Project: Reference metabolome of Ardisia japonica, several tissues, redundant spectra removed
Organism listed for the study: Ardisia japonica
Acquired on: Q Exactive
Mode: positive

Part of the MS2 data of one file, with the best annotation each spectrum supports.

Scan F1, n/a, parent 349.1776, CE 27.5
{mz 55.0552 abund 18 = C4H7+ | mz 56.9656 abund 25 | mz 57.0344 abund 19 = C3H5O+ | mz 67.0551 abund 32 = C5H7+ | mz 69.0707 abund 22 = C5H9+ | mz 79.0549 abund 27 = C6H7+ | mz 81.0705 abund 41 = C6H9+ | mz 91.0548 abund 23 = C7H7+ | mz 93.0704 abund 33 = C7H9+ | mz 95.0861 abund 23 = C7H11+ | mz 105.0701 abund 28 = C8H9+ | mz 107.0493 abund 11 = C7H7O+ | mz 107.0857 abund 22 = C8H11+ | mz 109.0652 abund 17 = C7H9O+ | mz 119.0856 abund 17 = C9H11+ | mz 121.0649 abund 12 = C8H9O+ | mz 121.1014 abund 14 = C9H13+ | mz 131.0858 abund 22 = C10H11+ | mz 133.1010 abund 17 = C10H13+ | mz 145.1008 abund 15 = C11H13+ | mz 147.1165 abund 13 = C11H15+ | mz 213.0795 abund 18 | mz 229.0747 abund 30 | mz 231.0909 abund 14 | mz 247.0852 abund 14 | mz 257.1900 abund 16 = C18H25O+ (H5KO3 lost) | mz 275.2007 abund 100 = C18H27O2+ (H3KO2 lost) | mz 293.2117 abund 13 = C18H29O3+ (HKO lost)}
What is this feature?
Ion C18H30KO4+, likely [M+K]+ of C18H30O4; structure open. Estimated probability 0.94.

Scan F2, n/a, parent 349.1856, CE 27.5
{mz 55.0551 abund 20 = C4H7+ | mz 61.0293 abund 24 = C2H5O2+ | mz 67.0549 abund 6 = C5H7+ | mz 69.0342 abund 9 = C4H5O+ | mz 69.0707 abund 6 = C5H9+ | mz 70.0481 abund 6 | mz 71.0499 abund 5 = C4H7O+ | mz 81.0704 abund 13 = C6H9+ | mz 83.0498 abund 29 = C5H7O+ | mz 83.0862 abund 100 = C6H11+ | mz 85.0291 abund 13 = C4H5O2+ | mz 87.0446 abund 14 = C4H7O2+ | mz 93.0704 abund 6 = C7H9+ | mz 95.0496 abund 6 = C6H7O+ | mz 105.0551 abund 34 = C4H9O3+ | mz 105.0703 abund 6 = C8H9+ | mz 107.0858 abund 6 = C8H11+ | mz 109.1015 abund 26 = C8H13+ | mz 113.0601 abund 42 = C6H9O2+ | mz 123.1171 abund 12 = C9H15+ | mz 127.1120 abund 22 = C8H15O+ | mz 133.1013 abund 6 = C10H13+ | mz 137.0233 abund 8 = C7H5O3+ | mz 138.0271 abund 8 | mz 151.1118 abund 13 = C10H15O+ | mz 169.0495 abund 7 = C8H9O4+ | mz 169.1223 abund 8 = C10H17O2+ | mz 170.0531 abund 8}
Best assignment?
The ion is C16H29O8+. Estimated probability 0.99.

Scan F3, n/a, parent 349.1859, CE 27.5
{mz 55.0551 abund 27 = C4H7+ | mz 59.0500 abund 19 = C3H7O+ | mz 61.0293 abund 61 = C2H5O2+ | mz 67.0550 abund 15 = C5H7+ | mz 69.0343 abund 28 = C4H5O+ | mz 69.0707 abund 21 = C5H9+ | mz 71.0499 abund 23 = C4H7O+ | mz 81.0706 abund 67 = C6H9+ | mz 83.0498 abund 24 = C5H7O+ | mz 83.0862 abund 88 = C6H11+ | mz 85.0290 abund 32 = C4H5O2+ | mz 85.0654 abund 28 = C5H9O+ | mz 87.0447 abund 43 = C4H7O2+ | mz 93.0705 abund 22 = C7H9+ | mz 95.0497 abund 10 = C6H7O+ | mz 95.0862 abund 17 = C7H11+ | mz 97.0288 abund 8 = C5H5O2+ | mz 105.0551 abund 95 = C4H9O3+ | mz 107.0861 abund 20 = C8H11+ | mz 109.1017 abund 28 = C8H13+ | mz 113.0600 abund 62 = C6H9O2+ | mz 121.1018 abund 15 = C9H13+ | mz 123.1171 abund 100 = C9H15+ | mz 127.0390 abund 11 = C6H7O3+ | mz 131.0704 abund 39 = C6H11O3+ | mz 133.1013 abund 19 = C10H13+ | mz 151.1119 abund 60 = C10H15O+ | mz 169.1224 abund 27 = C10H17O2+}
Best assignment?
The ion is C16H29O8+. Estimated probability 0.99.

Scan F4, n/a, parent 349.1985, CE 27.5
{mz 55.0551 abund 1 = C4H7+ | mz 67.0549 abund 1 = C5H7+ | mz 69.0705 abund 1 = C5H9+ | mz 79.0549 abund 1 = C6H7+ | mz 81.0705 abund 1 = C6H9+ | mz 91.0547 abund 1 = C7H7+ | mz 93.0704 abund 1 = C7H9+ | mz 95.0860 abund 1 = C7H11+ | mz 105.0704 abund 1 = C8H9+ | mz 107.0858 abund 1 = C8H11+ | mz 119.0860 abund 1 = C9H11+ | mz 133.1011 abund 1 = C10H13+ | mz 137.0575 abund 1 = C6H10NaO2+ | mz 145.1015 abund 1 = C11H13+ | mz 159.1169 abund 1 = C12H15+ | mz 221.1148 abund 1 = C11H18NaO3+ | mz 257.1886 abund 1 = C16H26NaO+ (C2H4O4 lost) | mz 261.1460 abund 1 = C14H22NaO3+ (C4H8O2 lost) | mz 275.2016 abund 1 = C18H27O2+ (H3NaO3 lost) | mz 331.1871 abund 1 = C18H28NaO4+ (H2O lost) | mz 349.1982 abund 100 = C18H30NaO5+ precursor}
Which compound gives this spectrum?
Ion C18H30NaO5+, likely [M+Na]+ of C18H30O5; structure open. Estimated probability 0.94.

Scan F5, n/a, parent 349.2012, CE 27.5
{mz 57.0709 abund 16 = C4H9+ | mz 67.0551 abund 30 = C5H7+ | mz 79.0550 abund 23 = C6H7+ | mz 81.0706 abund 33 = C6H9+ | mz 93.0705 abund 15 = C7H9+ | mz 95.0494 abund 13 = C6H7O+ | mz 95.0863 abund 15 = C7H11+ | mz 105.0703 abund 14 = C8H9+ | mz 119.0857 abund 17 = C9H11+ | mz 123.0444 abund 32 = C7H7O2+ | mz 126.0317 abund 14 = C6H6O3+• | mz 139.0389 abund 55 = C7H7O3+ | mz 141.0549 abund 34 = C7H9O3+ | mz 147.0807 abund 34 = C10H11O+ | mz 153.0548 abund 24 = C8H9O3+ | mz 163.0389 abund 29 = C9H7O3+ | mz 167.0343 abund 25 = C8H7O4+ | mz 169.0496 abund 100 = C8H9O4+ | mz 177.0552 abund 19 = C10H9O3+ | mz 201.0911 abund 13 = C13H13O2+ | mz 203.1068 abund 22 = C13H15O2+ | mz 219.1020 abund 41 = C13H15O3+ | mz 223.1329 abund 22 = C13H19O3+ | mz 233.1172 abund 12 = C14H17O3+ | mz 247.0958 abund 35 = C14H15O4+ | mz 261.1132 abund 25 = C15H17O4+ (C5H12O lost) | mz 279.1229 abund 65 = C15H19O5+ (C5H10 lost) | mz 349.1995 abund 77 = C20H29O5+ precursor}
Annotation?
The ion is C20H29O5+. Estimated probability 0.98.

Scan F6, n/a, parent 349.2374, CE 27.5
{mz 53.0395 abund 18 = C4H5+ | mz 55.0187 abund 20 = C3H3O+ | mz 55.0552 abund 30 = C4H7+ | mz 57.0343 abund 22 = C3H5O+ | mz 67.0551 abund 81 = C5H7+ | mz 69.0707 abund 73 = C5H9+ | mz 79.0549 abund 64 = C6H7+ | mz 81.0342 abund 40 = C5H5O+ | mz 81.0706 abund 100 = C6H9+ | mz 91.0548 abund 82 = C7H7+ | mz 93.0704 abund 64 = C7H9+ | mz 95.0133 abund 27 = C5H3O2+ | mz 95.0497 abund 25 = C6H7O+ | mz 95.0860 abund 64 = C7H11+ | mz 97.0651 abund 25 = C6H9O+ | mz 105.0703 abund 95 = C8H9+ | mz 107.0496 abund 49 = C7H7O+ | mz 107.0859 abund 35 = C8H11+ | mz 117.0701 abund 31 = C9H9+ | mz 119.0858 abund 58 = C9H11+ | mz 131.0856 abund 38 = C10H11+ | mz 133.1012 abund 62 = C10H13+ | mz 145.1012 abund 28 = C11H13+ | mz 147.1169 abund 25 = C11H15+ | mz 159.1169 abund 27 = C12H15+ | mz 179.1431 abund 35 = C12H19O+ | mz 275.2005 abund 83 = C18H27O2+ (C3H6O2 lost) | mz 349.2372 abund 70 = C21H33O4+ precursor}
Best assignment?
The ion is C21H33O4+. Estimated probability 1.00.
Possible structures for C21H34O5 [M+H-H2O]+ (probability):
- CCC=CCC1C(=O)C=CC1CCCCCCCC(=O)OCC(O)CO (38%)
- other (62%)

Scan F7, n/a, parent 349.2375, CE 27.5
{mz 53.0395 abund 16 = C4H5+ | mz 55.0188 abund 17 = C3H3O+ | mz 55.0551 abund 24 = C4H7+ | mz 57.0344 abund 19 = C3H5O+ | mz 67.0551 abund 72 = C5H7+ | mz 69.0707 abund 61 = C5H9+ | mz 79.0549 abund 54 = C6H7+ | mz 81.0341 abund 32 = C5H5O+ | mz 81.0706 abund 85 = C6H9+ | mz 91.0548 abund 74 = C7H7+ | mz 93.0704 abund 65 = C7H9+ | mz 95.0134 abund 27 = C5H3O2+ | mz 95.0497 abund 25 = C6H7O+ | mz 95.0860 abund 63 = C7H11+ | mz 97.0654 abund 27 = C6H9O+ | mz 105.0703 abund 100 = C8H9+ | mz 107.0496 abund 45 = C7H7O+ | mz 107.0859 abund 27 = C8H11+ | mz 117.0702 abund 25 = C9H9+ | mz 119.0858 abund 50 = C9H11+ | mz 131.0857 abund 33 = C10H11+ | mz 133.1012 abund 60 = C10H13+ | mz 145.1012 abund 25 = C11H13+ | mz 147.1170 abund 23 = C11H15+ | mz 159.1170 abund 25 = C12H15+ | mz 179.1430 abund 35 = C12H19O+ | mz 275.2005 abund 82 = C18H27O2+ (C3H6O2 lost) | mz 349.2361 abund 66 = C21H33O4+ precursor}
What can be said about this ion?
The ion is C21H33O4+. Estimated probability 1.00.
Possible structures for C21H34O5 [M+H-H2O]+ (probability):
- CCC=CCC1C(=O)C=CC1CCCCCCCC(=O)OCC(O)CO (38%)
- other (62%)

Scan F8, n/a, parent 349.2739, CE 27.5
{mz 55.0551 abund 7 = C4H7+ | mz 67.0551 abund 6 = C5H7+ | mz 69.0707 abund 6 = C5H9+ | mz 81.0706 abund 6 = C6H9+ | mz 83.0861 abund 3 | mz 95.0862 abund 4 = C7H11+ | mz 109.0651 abund 3 | mz 137.0598 abund 100 = C8H9O2+ | mz 151.0753 abund 6 = C9H11O2+ | mz 163.0754 abund 15 = C10H11O2+ | mz 177.0910 abund 20 = C11H13O2+ | mz 331.2630 abund 10 = C22H35O2+ (H2O lost) | mz 349.2733 abund 16 = C22H37O3+ precursor}
Identity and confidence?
The ion is C22H37O3+. Estimated probability 1.00.

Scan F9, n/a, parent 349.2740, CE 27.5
{mz 55.0551 abund 13 = C4H7+ | mz 57.0708 abund 10 = C4H9+ | mz 67.0551 abund 11 = C5H7+ | mz 69.0707 abund 14 = C5H9+ | mz 71.0863 abund 19 = C5H11+ | mz 79.0548 abund 3 | mz 81.0706 abund 13 = C6H9+ | mz 83.0862 abund 7 = C6H11+ | mz 85.0653 abund 5 = C5H9O+ | mz 95.0860 abund 8 = C7H11+ | mz 97.1015 abund 4 = C7H13+ | mz 99.0810 abund 10 = C6H11O+ | mz 109.1015 abund 4 | mz 123.0442 abund 31 = C7H7O2+ | mz 125.0601 abund 11 = C7H9O2+ | mz 137.0597 abund 100 = C8H9O2+ | mz 138.0681 abund 10 | mz 139.0759 abund 8 = C8H11O2+ | mz 149.0598 abund 7 = C9H9O2+ | mz 151.0753 abund 5 = C9H11O2+ | mz 163.0754 abund 20 = C10H11O2+ | mz 167.0703 abund 13 = C9H11O3+ | mz 177.0910 abund 20 = C11H13O2+ | mz 191.1066 abund 5 = C12H15O2+ | mz 307.2266 abund 83 = C19H31O3+ (C3H6 lost) | mz 308.2307 abund 6 | mz 331.2626 abund 10 = C22H35O2+ (H2O lost) | mz 349.2736 abund 56 = C22H37O3+ precursor}
What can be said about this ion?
The ion is C22H37O3+. Estimated probability 1.00.

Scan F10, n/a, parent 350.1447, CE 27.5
{mz 79.0551 abund 4 = C6H7+ | mz 85.0291 abund 5 = C4H5O2+ | mz 107.0496 abund 17 = C7H7O+ | mz 135.0442 abund 12 = C8H7O2+ | mz 153.0547 abund 100 = C8H9O3+ | mz 154.0581 abund 3 | mz 171.0653 abund 41 = C8H11O4+}
Which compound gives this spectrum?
Ion C14H24NO9+, likely [M+NH4]+ of C14H20O9; structure open. Estimated probability 0.97.
Possible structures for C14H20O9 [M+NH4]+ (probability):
- OCC1OC(OCCc2cc(O)c(O)c(O)c2)C(O)C(O)C1O (6%)
- OCCc1cc(O)c(OC2OC(CO)C(O)C(O)C2O)c(O)c1 (in silico) (5%)
- other (89%)

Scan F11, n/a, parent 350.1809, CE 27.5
{mz 55.0187 abund 5 = C3H3O+ | mz 55.0552 abund 6 = C4H7+ | mz 67.0551 abund 10 = C5H7+ | mz 71.0499 abund 8 | mz 79.0549 abund 17 = C6H7+ | mz 81.0705 abund 12 = C6H9+ | mz 83.0498 abund 4 | mz 85.0291 abund 12 | mz 85.0656 abund 7 | mz 91.0549 abund 6 = C7H7+ | mz 93.0705 abund 14 = C7H9+ | mz 95.0496 abund 4 = C6H7O+ | mz 97.0289 abund 6 = C5H5O2+ | mz 99.0446 abund 12 | mz 107.0494 abund 9 = C7H7O+ | mz 107.0859 abund 32 = C8H11+ | mz 109.1015 abund 5 = C8H13+ | mz 111.0445 abund 7 | mz 117.0704 abund 9 = C9H9+ | mz 125.0962 abund 9 = C8H13O+ | mz 135.0805 abund 31 = C9H11O+ | mz 139.0390 abund 18 | mz 153.0910 abund 45 = C9H13O2+ | mz 153.1278 abund 5 | mz 169.1222 abund 4 | mz 170.1257 abund 7 | mz 171.1016 abund 100 = C9H15O3+ | mz 172.1054 abund 4}
Annotation?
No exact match. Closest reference: Deoxyloganic acid (Not validated), CC1CCC2C(C(=O)O)=COC(OC3OC(CO)C(O)C(O)C3O)C12 ([M+NH4]+ 378.1759), shifted by -27.9949 (-CO). That gives C15H24O8 ([M+NH4]+). The formula is firmer than the structure.

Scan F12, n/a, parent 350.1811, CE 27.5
{mz 55.0187 abund 3 = C3H3O+ | mz 55.0551 abund 5 = C4H7+ | mz 67.0550 abund 9 = C5H7+ | mz 71.0498 abund 3 = C4H7O+ | mz 79.0550 abund 16 = C6H7+ | mz 81.0707 abund 6 = C6H9+ | mz 85.0290 abund 3 = C4H5O2+ | mz 85.0655 abund 9 = C5H9O+ | mz 93.0705 abund 10 = C7H9+ | mz 97.0288 abund 3 = C5H5O2+ | mz 99.0445 abund 9 | mz 107.0497 abund 8 = C7H7O+ | mz 107.0859 abund 25 = C8H11+ | mz 111.0444 abund 7 = C6H7O2+ | mz 117.0703 abund 10 = C9H9+ | mz 125.0962 abund 5 | mz 135.0805 abund 24 = C9H11O+ | mz 135.1172 abund 3 = C10H15+ | mz 139.0390 abund 25 | mz 153.0910 abund 46 = C9H13O2+ | mz 171.1017 abund 100 = C9H15O3+ | mz 172.1052 abund 4}
Identity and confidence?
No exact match. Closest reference: 12:4+3O fatty acyl hexoside, O=C(O)CC1CCC(=O)C1CC=CCCOC1OC(CO)C(O)C(O)C1O ([M+NH4]+ 406.2072), shifted by -56.0262 (-C3H4O). So [M+NH4]+ of C15H24O8. The formula is firmer than the structure.

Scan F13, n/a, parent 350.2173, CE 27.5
{mz 55.0551 abund 10 = C4H7+ | mz 67.0550 abund 8 = C5H7+ | mz 69.0342 abund 6 = C4H5O+ | mz 71.0499 abund 8 = C4H7O+ | mz 79.0548 abund 7 = C6H7+ | mz 81.0705 abund 22 = C6H9+ | mz 83.0862 abund 12 = C6H11+ | mz 85.0290 abund 22 = C4H5O2+ | mz 91.0547 abund 7 = C7H7+ | mz 93.0704 abund 42 = C7H9+ | mz 95.0860 abund 31 = C7H11+ | mz 97.0287 abund 6 = C5H5O2+ | mz 97.0652 abund 22 = C6H9O+ | mz 98.9759 abund 9 | mz 107.0859 abund 60 = C8H11+ | mz 109.1015 abund 40 = C8H13+ | mz 123.1170 abund 19 = C9H15+ | mz 127.0388 abund 5 = C6H7O3+ | mz 135.1168 abund 100 = C10H15+ | mz 136.1202 abund 5 | mz 141.1272 abund 5 = C9H17O+ | mz 153.1274 abund 56 = C10H17O+ | mz 171.1379 abund 59 = C10H19O2+ | mz 180.0656 abund 6 = C9H10NO3+ | mz 304.1369 abund 19 | mz 307.2012 abund 5 | mz 320.1312 abund 7 | mz 327.0742 abund 17}
What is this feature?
Ion C16H32NO7+, likely [M+NH4]+ of C16H28O7; structure open. Estimated probability 0.96.

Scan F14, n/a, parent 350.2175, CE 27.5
{mz 55.0550 abund 3 | mz 57.0707 abund 4 | mz 67.0551 abund 6 = C5H7+ | mz 69.0344 abund 4 = C4H5O+ | mz 69.0707 abund 3 | mz 71.0499 abund 17 = C4H7O+ | mz 79.0550 abund 6 = C6H7+ | mz 81.0706 abund 24 = C6H9+ | mz 85.0290 abund 16 = C4H5O2+ | mz 85.0654 abund 9 = C5H9O+ | mz 86.0356 abund 4 | mz 91.0547 abund 4 = C7H7+ | mz 93.0705 abund 23 = C7H9+ | mz 95.0861 abund 16 = C7H11+ | mz 97.0290 abund 15 = C5H5O2+ | mz 107.0860 abund 22 = C8H11+ | mz 109.1015 abund 4 | mz 127.0393 abund 3 | mz 135.1169 abund 28 = C10H15+ | mz 137.1324 abund 9 = C10H17+ | mz 145.0498 abund 6 = C6H9O4+ | mz 153.0911 abund 100 = C9H13O2+ | mz 153.1272 abund 13 = C10H17O+ | mz 154.0946 abund 4 | mz 171.1017 abund 40 = C9H15O3+ | mz 248.1393 abund 29}
Best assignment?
Ion C16H32NO7+, likely [M+NH4]+ of C16H28O7; structure open. Estimated probability 0.99.

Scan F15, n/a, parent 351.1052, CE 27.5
{mz 137.0597 abund 1 = C8H9O2+ | mz 139.0390 abund 2 = C7H7O3+ | mz 151.0396 abund 1 = C8H7O3+ | mz 155.0701 abund 1 = C8H11O3+ | mz 174.9688 abund 1 | mz 185.0421 abund 2 = C6H10NaO5+ | mz 189.0158 abund 1 = C8H6NaO4+ | mz 189.0530 abund 1 = C9H10NaO3+ | mz 280.2094 abund 1 | mz 351.1049 abund 100 = C15H20NaO8+ precursor}
Identity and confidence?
Ion C15H20NaO8+, likely [M+Na]+ of C15H20O8; structure open. Estimated probability 0.97.
Possible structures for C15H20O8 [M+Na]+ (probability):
- COC(=O)Cc1ccc(OC2OC(CO)C(O)C(O)C2O)cc1 (31%)
- CC(=O)c1c(C)cc(OC2OC(CO)C(O)C(O)C2O)cc1O (6%)
- Dihydromelilotoside, O=C(O)CCc1ccccc1OC1OC(CO)C(O)C(O)C1O (5%)
- other (58%)

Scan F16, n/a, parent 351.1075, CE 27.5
{mz 111.0443 abund 4 | mz 123.0443 abund 5 = C7H7O2+ | mz 139.0389 abund 100 = C7H7O3+ | mz 151.0390 abund 7 = C8H7O3+ | mz 181.0494 abund 5 = C9H9O4+ | mz 183.0651 abund 3 | mz 333.0966 abund 4}
Annotation?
The ion is C17H19O8+. Class: Flavonoids. Estimated probability 1.00.

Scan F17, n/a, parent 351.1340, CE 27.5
{mz 91.0547 abund 11 = C7H7+ | mz 119.0493 abund 29 = C8H7O+ | mz 147.0440 abund 100 = C9H7O2+ | mz 148.0475 abund 3}
Identity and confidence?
Ion C20H19N2O4+, likely [M+H]+ of C20H18N2O4; structure open. Estimated probability 0.98.
Possible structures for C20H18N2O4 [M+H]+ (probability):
- O=C(C=Cc1ccc(O)cc1)NC(Cc1c[nH]c2ccccc12)C(=O)O (38%)
- other (62%)

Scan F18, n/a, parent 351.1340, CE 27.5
{mz 91.0548 abund 9 = C7H7+ | mz 119.0495 abund 22 = C8H7O+ | mz 147.0441 abund 100 = C9H7O2+ | mz 148.0476 abund 4}
What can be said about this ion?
Ion C20H19N2O4+, likely [M+H]+ of C20H18N2O4; structure open. Estimated probability 0.99.
Possible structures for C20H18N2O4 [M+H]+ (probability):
- O=C(C=Cc1ccc(O)cc1)NC(Cc1c[nH]c2ccccc12)C(=O)O (38%)
- other (62%)

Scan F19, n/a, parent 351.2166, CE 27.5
{mz 55.0551 abund 7 = C4H7+ | mz 57.0707 abund 2 = C4H9+ | mz 67.0550 abund 4 = C5H7+ | mz 68.9979 abund 3 = C3HO2+ | mz 69.0706 abund 5 = C5H9+ | mz 71.0862 abund 2 = C5H11+ | mz 79.0548 abund 1 = C6H7+ | mz 81.0705 abund 3 = C6H9+ | mz 83.0860 abund 1 = C6H11+ | mz 93.0704 abund 1 = C7H9+ | mz 95.0862 abund 2 = C7H11+ | mz 105.0704 abund 1 = C8H9+ | mz 109.1018 abund 1 = C8H13+ | mz 115.0028 abund 1 = C4H3O4+ | mz 127.0393 abund 1 = C6H7O3+ | mz 139.0388 abund 2 = C7H7O3+ | mz 141.0183 abund 3 = C6H5O4+ | mz 155.0340 abund 5 = C7H7O4+ | mz 169.0135 abund 4 = C7H5O5+ | mz 170.0211 abund 1 | mz 171.0288 abund 5 = C7H7O5+ | mz 179.1437 abund 1 = C12H19O+ | mz 183.0289 abund 6 = C8H7O5+ | mz 184.0363 abund 5 = C8H8O5+• | mz 185.0450 abund 2 = C8H9O5+ | mz 197.0445 abund 18 = C9H9O5+ | mz 211.0603 abund 1 = C10H11O5+ | mz 351.2164 abund 100 = C20H31O5+ precursor}
Best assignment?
Ion C20H31O5+, likely [M+H]+ of C20H30O5; structure open. Estimated probability 0.93.

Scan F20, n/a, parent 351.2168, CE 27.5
{mz 55.0551 abund 16 = C4H7+ | mz 67.0550 abund 18 = C5H7+ | mz 69.0707 abund 14 = C5H9+ | mz 71.0863 abund 15 = C5H11+ | mz 79.0548 abund 6 = C6H7+ | mz 81.0706 abund 13 = C6H9+ | mz 83.0862 abund 9 = C6H11+ | mz 91.0548 abund 5 = C7H7+ | mz 95.0497 abund 10 = C6H7O+ | mz 95.0860 abund 12 = C7H11+ | mz 99.0809 abund 13 = C6H11O+ | mz 111.0445 abund 5 = C6H7O2+ | mz 123.0443 abund 25 = C7H7O2+ | mz 126.0312 abund 8 | mz 137.0595 abund 6 = C8H9O2+ | mz 139.0389 abund 22 = C7H7O3+ | mz 141.0546 abund 31 = C7H9O3+ | mz 153.0547 abund 9 = C8H9O3+ | mz 155.0340 abund 9 = C7H7O4+ | mz 169.0496 abund 100 = C8H9O4+ | mz 203.1071 abund 5 = C13H15O2+ | mz 207.1016 abund 6 = C12H15O3+ | mz 219.1015 abund 7 = C13H15O3+ | mz 235.1327 abund 5 = C14H19O3+ | mz 319.1897 abund 5 = C19H27O4+ (CH4O lost) | mz 323.2216 abund 33 = C19H31O4+ (CO lost) | mz 333.2060 abund 8 = C20H29O4+ (H2O lost) | mz 351.2165 abund 97 = C20H31O5+ precursor}
Which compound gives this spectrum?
The ion is C20H31O5+. Estimated probability 1.00.
